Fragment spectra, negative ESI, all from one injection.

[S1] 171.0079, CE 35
135.0309 999 C5H3N4O-
92.0251 574 C4H2N3-
65.0143 74 C3HN2-
126.8807 66
78.9587 35
96.9596 30
102.9566 26
123.8544 20
116.1183 18
Best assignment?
Ion formula C5H4ClN4O-; adduct and structure open. Retention 112 s.
Ranked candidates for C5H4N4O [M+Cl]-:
Hypoxanthine, Oc1ncnc2nc[nH]c12: 0.30
not listed: 0.70

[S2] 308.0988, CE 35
87.0085 999 C3H3O3-
98.0608 184 C5H8NO-
61.9882 144
170.0456 103 C7H8NO4-
149.9883 100
218.0486 88
149.9969 85
149.9795 82
149.9716 59
150.0051 56 C3H4NO6-
194.8468 48
137.1483 44
186.0915 43
Identity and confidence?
Ion formula C11H18NO9-; adduct and structure open. Retention 134 s.

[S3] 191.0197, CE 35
111.0084 999 C5H3O3-
87.0084 658 C3H3O3-
85.0292 309 C4H5O2-
102.9484 282
58.9586 134
57.0343 100 C3H5O-
67.0187 78 C4H3O-
191.0194 74 C6H7O7- (precursor)
129.0192 58 C5H5O4-
61.9881 35
56.9431 30
92.9689 22
99.9777 21
Annotation?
C6H8O7, seen as [M-H]-. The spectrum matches Citric acid, O=C(O)CC(O)(CC(=O)O)C(=O)O (MSI level 2). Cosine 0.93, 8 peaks. Retention 137 s.

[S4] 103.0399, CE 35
59.0135 999 C2H3O2-
57.0343 77 C3H5O-
96.0160 52
94.0830 49
Which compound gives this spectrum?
Ion formula C4H7O3-; adduct and structure open. Retention 135 s.

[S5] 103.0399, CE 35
59.0136 999 C2H3O2-
103.0396 94 C4H7O3- (precursor)
57.0342 70 C3H5O-
54.0188 41
83.0956 33
Identity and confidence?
Ion formula C4H7O3-; adduct and structure open. Retention 140 s.

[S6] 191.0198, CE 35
111.0085 999 C5H3O3-
87.0085 560 C3H3O3-
85.0292 326 C4H5O2-
57.0343 78 C3H5O-
191.0195 67 C6H7O7- (precursor)
67.0186 59 C4H3O-
129.0188 51 C5H5O4-
61.9881 50
102.9486 49
58.9588 23
59.0135 12 C2H3O2- acetate or sugar cross-ring ion
Annotation?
[M-H]- of Citric acid (C6H8O7); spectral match. O=C(O)CC(O)(CC(=O)O)C(=O)O. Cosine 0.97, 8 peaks. Retention 120 s.

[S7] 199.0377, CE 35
62.9638 999
80.9744 544 H2O3P-
199.0375 376 C5H12O6P- (precursor)
78.9588 133 O3P-
96.9693 71 H2O4P-
114.9513 56
98.9565 29
142.9463 28
57.9755 12
What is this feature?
Ion formula C5H12O6P-; adduct and structure open. Retention 131 s.

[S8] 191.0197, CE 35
111.0084 999 C5H3O3-
87.0085 641 C3H3O3-
85.0292 314 C4H5O2-
57.0343 116 C3H5O-
102.9484 103
67.0187 70 C4H3O-
191.0198 61 C6H7O7- (precursor)
58.9587 59
129.0190 54 C5H5O4-
61.9880 50
56.9430 31
146.8981 15
74.9097 12
131.0167 12
75.0082 12
57.9755 11
150.0462 11
179.0286 11
57.0023 11
What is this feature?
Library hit: Citric acid; C6H8O7; [M-H]-; C(C(=O)O)C(O)(CC(=O)O)C(=O)O. Regioisomers cannot be ruled out by MS2. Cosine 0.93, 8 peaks. Retention 126 s.

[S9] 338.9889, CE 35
96.9693 999 H2O4P-
78.9587 486 O3P-
338.9884 84 C6H13O12P2- (precursor)
241.0112 62 C6H10O8P-
149.9812 47
149.9904 45
149.9727 40
149.9982 39
150.0070 27
76.0041 26
166.9823 24
116.9283 23
281.0617 21
56.9926 21
50.0002 21
Best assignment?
Likely formula C6H14O12P2 ([M-H]-, ion C6H13O12P2-). Class: Organooxygen compounds. Retention 127 s.
Ranked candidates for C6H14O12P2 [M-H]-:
Fosfructose, O=P(O)(O)OCC1OC(O)(COP(=O)(O)O)C(O)C1O: 0.30
1,6-di-O-phosphono-fructose, O=C(COP(=O)(O)O)C(O)C(O)C(O)COP(=O)(O)O: 0.14
Fructose 2,6-bisphosphate, O=P(O)(O)OCC1OC(CO)(OP(=O)(O)O)C(O)C1O: 0.13
not listed: 0.43

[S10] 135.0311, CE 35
92.0251 999 C4H2N3-
89.0241 660
135.0309 519 C5H3N4O- (precursor)
65.0142 251 C3HN2-
66.0095 94
75.0084 60
78.9588 44
96.9693 30
99.9256 22
133.0157 16
87.0084 15
127.9229 12
75.0065 11
78.9848 10
Annotation?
Ion formula C5H3N4O-; adduct and structure open. Retention 119 s.

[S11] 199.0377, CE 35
62.9638 999
80.9744 532 H2O3P-
199.0374 351 C5H12O6P- (precursor)
78.9587 140 O3P-
96.9693 80 H2O4P-
114.9513 47
98.9565 18
142.9461 18
164.8359 18
162.8389 15
What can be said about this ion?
Ion formula C5H12O6P-; adduct and structure open. Retention 126 s.

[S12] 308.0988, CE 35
87.0085 999 C3H3O3-
98.0609 157 C5H8NO-
170.0458 112 C7H8NO4-
128.0350 109 C5H6NO3-
61.9881 106
234.0433 40
95.0145 37
Best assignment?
Ion formula C11H18NO9-; adduct and structure open. Class: Organooxygen compounds. Retention 129 s.

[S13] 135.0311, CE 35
92.0251 999 C4H2N3-
135.0309 509 C5H3N4O- (precursor)
89.0241 409
65.0142 226 C3HN2-
66.0095 98
78.9588 54
96.9693 46
75.0085 22
133.0153 19
106.0283 11
99.9255 10
Identity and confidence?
Ion formula C5H3N4O-; adduct and structure open. Retention 113 s.

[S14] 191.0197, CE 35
111.0084 999 C5H3O3-
87.0085 546 C3H3O3-
85.0292 292 C4H5O2-
102.9485 154
57.0343 110 C3H5O-
67.0186 59 C4H3O-
191.0198 55 C6H7O7- (precursor)
58.9587 52
129.0191 46 C5H5O4-
61.9881 40
146.9385 23
59.0136 22 C2H3O2- acetate or sugar cross-ring ion
100.9329 20
99.9103 17
75.0085 16
143.9861 16
56.9728 15
Best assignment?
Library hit: Citric acid; C6H8O7; [M-H]-; OC(CC(=O)O)(CC(=O)O)C(=O)O. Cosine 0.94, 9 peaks. Retention 131 s.

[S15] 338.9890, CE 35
96.9693 999 H2O4P-
78.9587 478 O3P-
241.0118 93 C6H10O8P-
158.9250 62
338.9894 54 C6H13O12P2- (precursor)
151.0262 36
214.1709 34
202.0239 31
335.7641 27
104.9764 24
Annotation?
Likely formula C6H14O12P2 ([M-H]-, ion C6H13O12P2-). Retention 138 s.
Ranked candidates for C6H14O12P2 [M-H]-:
Fosfructose, O=P(O)(O)OCC1OC(O)(COP(=O)(O)O)C(O)C1O: 0.30
1,6-di-O-phosphono-fructose, O=C(COP(=O)(O)O)C(O)C(O)C(O)COP(=O)(O)O: 0.14
Fructose 2,6-bisphosphate, O=P(O)(O)OCC1OC(CO)(OP(=O)(O)O)C(O)C1O: 0.13
not listed: 0.43

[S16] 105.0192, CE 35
105.0190 999 C3H5O4- (precursor)
75.0085 950 C2H3O3-
59.0136 450 C2H3O2-
55.0828 153
Which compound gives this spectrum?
Ion formula C3H5O4-; adduct and structure open. Retention 116 s.

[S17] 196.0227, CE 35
128.0350 999 C5H6NO3-
57.9754 76
160.8422 60
165.2129 55
105.8478 52
86.9310 49
185.1360 48
84.9758 45
Identity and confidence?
Ion formula C6H7NNaO5-; adduct and structure open. Another ion of the same compound would help confirm this. Retention 128 s.

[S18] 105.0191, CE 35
105.0190 999 C3H5O4- (precursor)
75.0085 534 C2H3O3-
59.0135 242 C2H3O2-
82.9825 149
Identity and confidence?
Ion formula C3H5O4-; adduct and structure open. Retention 133 s.

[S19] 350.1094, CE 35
87.0085 999 C3H3O3-
98.0608 132 C5H8NO-
170.0457 94 C7H8NO4-
100.0403 28
66.9359 23
75.8977 22
80.0968 21
266.7781 20
56.9038 20
Best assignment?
Likely formula C13H21NO10 ([M-H]-, ion C13H20NO10-). Class: Organooxygen compounds. Retention 128 s.
Ranked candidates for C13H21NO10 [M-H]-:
N-Acetyl-9-O-acetylneuraminic acid, CC(=O)NC1C(O)CC(O)(C(=O)O)OC1C(O)C(O)COC(C)=O: 0.47
7-O-Acetyl-N-acetylneuraminic acid, CC(=O)NC1C(O)CC(O)(C(=O)O)OC1C(OC(C)=O)C(O)CO: 0.10
CC(=O)NC(C(O)CC(=O)C(=O)O)C(O)C(O)C(O)COC(C)=O: 0.05
CC(=O)NC1C(O)CC(O)(C(=O)O)OC1C(O)C(CO)OC(C)=O: 0.04
CC(=O)NC1C(OC(C)=O)CC(O)(C(=O)O)OC1C(O)C(O)CO: 0.03
not listed: 0.31

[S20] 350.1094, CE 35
87.0085 999 C3H3O3-
98.0608 112 C5H8NO-
170.0455 79 C7H8NO4-
100.0401 24
73.0291 22
88.1039 20
233.2874 18
141.8876 17
157.1473 17
180.9111 16
135.9833 16
76.9661 16
Best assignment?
Likely formula C13H21NO10 ([M-H]-, ion C13H20NO10-). Retention 133 s.
Ranked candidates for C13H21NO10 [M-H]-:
N-Acetyl-9-O-acetylneuraminic acid, CC(=O)NC1C(O)CC(O)(C(=O)O)OC1C(O)C(O)COC(C)=O: 0.47
7-O-Acetyl-N-acetylneuraminic acid, CC(=O)NC1C(O)CC(O)(C(=O)O)OC1C(OC(C)=O)C(O)CO: 0.10
CC(=O)NC(C(O)CC(=O)C(=O)O)C(O)C(O)C(O)COC(C)=O: 0.05
CC(=O)NC1C(O)CC(O)(C(=O)O)OC1C(O)C(CO)OC(C)=O: 0.04
CC(=O)NC1C(OC(C)=O)CC(O)(C(=O)O)OC1C(O)C(O)CO: 0.03
not listed: 0.31

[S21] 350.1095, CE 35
87.0084 999 C3H3O3-
98.0608 149 C5H8NO-
170.0454 118 C7H8NO4-
61.9880 24
100.0402 22
50.9329 18
199.0372 18
Annotation?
Likely formula C13H21NO10 ([M-H]-, ion C13H20NO10-). Retention 139 s.
Ranked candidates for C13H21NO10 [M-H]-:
N-Acetyl-9-O-acetylneuraminic acid, CC(=O)NC1C(O)CC(O)(C(=O)O)OC1C(O)C(O)COC(C)=O: 0.47
7-O-Acetyl-N-acetylneuraminic acid, CC(=O)NC1C(O)CC(O)(C(=O)O)OC1C(OC(C)=O)C(O)CO: 0.10
CC(=O)NC(C(O)CC(=O)C(=O)O)C(O)C(O)C(O)COC(C)=O: 0.05
CC(=O)NC1C(O)CC(O)(C(=O)O)OC1C(O)C(CO)OC(C)=O: 0.04
CC(=O)NC1C(OC(C)=O)CC(O)(C(=O)O)OC1C(O)C(O)CO: 0.03
not listed: 0.31

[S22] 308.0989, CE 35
87.0084 999 C3H3O3-
98.0608 166 C5H8NO-
61.9881 132
170.0458 118 C7H8NO4-
149.9903 104
149.9815 97
278.0813 79
149.9735 74
149.9649 63
149.9992 61
150.0073 60
275.1227 48
What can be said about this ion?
Ion formula C11H18NO9-; adduct and structure open. Class: Organooxygen compounds. Retention 139 s.

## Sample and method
Organism or sample type: Homo sapiens
Instrument: Thermo Fusion Tribrid Orbitrap
Clinical group: ulcerative colitis
Treatment: after FMT-AID
Material: colon biopsy
Sample metadata: sample source: Biopsy; chromatography: Reversed phase; ACQUITY UPLC CSH C18 (100 x 1 mm, 1.7 um); factor: Post-FMT
Study: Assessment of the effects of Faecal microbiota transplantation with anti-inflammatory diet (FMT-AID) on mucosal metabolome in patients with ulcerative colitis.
